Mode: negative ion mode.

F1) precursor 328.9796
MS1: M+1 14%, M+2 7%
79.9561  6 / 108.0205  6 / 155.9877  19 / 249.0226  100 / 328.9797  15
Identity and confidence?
Likely formula C12H10O7S2 ([M-H]-, ion C12H9O7S2-). Elutes at 0.4 min. Energy setting: 30.
Candidates for C12H10O7S2 [M-H]-, with the chance of each: [4-(4-hydroxyphenyl)sulfonylphenyl] hydrogen sulfate, O=S(=O)(O)Oc1ccc(S(=O)(=O)c2ccc(O)cc2)cc1 (in silico) 0.10 | 4-(4-sulfophenoxy)benzenesulfonic acid, O=S(=O)(O)c1ccc(Oc2ccc(S(=O)(=O)O)cc2)cc1 0.04 | none of these 0.86

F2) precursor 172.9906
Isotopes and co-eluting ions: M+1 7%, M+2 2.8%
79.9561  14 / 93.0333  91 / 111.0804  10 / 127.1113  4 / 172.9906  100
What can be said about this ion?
Not annotated. Elutes at 0.4 min. Energy setting: 30.

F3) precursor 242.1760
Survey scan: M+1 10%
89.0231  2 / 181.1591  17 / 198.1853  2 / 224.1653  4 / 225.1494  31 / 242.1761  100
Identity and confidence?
Likely formula C13H25NO3 ([M-H]-, ion C13H24NO3-). Class: Fatty Acyls. Elutes at 0.4 min. Energy setting: 30.
Candidates for C13H25NO3 [M-H]-, with the chance of each: 13-amino-13-oxotridecanoic acid, NC(=O)CCCCCCCCCCCC(=O)O (in silico) 0.17 | none of these 0.83

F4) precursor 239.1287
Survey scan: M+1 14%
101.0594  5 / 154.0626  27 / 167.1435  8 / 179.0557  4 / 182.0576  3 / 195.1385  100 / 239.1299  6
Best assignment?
Likely formula C13H20O4 ([M-H]-, ion C13H19O4-). Elutes at 0.5 min. Energy setting: 30.
Candidates for C13H20O4 [M-H]-, with the chance of each: CC(C)CC(=O)C1=C(O)C(CC(C)C)OC1=O 0.07 | CC(C)(C)C(=O)C1(O)OC(=O)C=C1C(C)(C)C (in silico) 0.07 | none of these 0.86

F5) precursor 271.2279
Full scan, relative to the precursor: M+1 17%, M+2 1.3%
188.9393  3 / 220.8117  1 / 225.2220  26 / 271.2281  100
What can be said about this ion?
The ion is C16H31O3-. Class: Fatty Acyls. Elutes at 0.7 min. Energy setting: 30.

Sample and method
Species: Homo sapiens
Mass spectrometer: Thermo Q Exactive HF hybrid Orbitrap
Study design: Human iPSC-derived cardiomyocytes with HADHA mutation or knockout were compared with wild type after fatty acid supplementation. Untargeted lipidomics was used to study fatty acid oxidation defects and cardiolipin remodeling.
Mass range: lowmz
Time: 12 days
Treatment: fatty acid supplementation
Method: reversed phase C18, negative mode
Material: iPSC-derived cardiomyocytes
Genotype: HADHA mutant
Dataset: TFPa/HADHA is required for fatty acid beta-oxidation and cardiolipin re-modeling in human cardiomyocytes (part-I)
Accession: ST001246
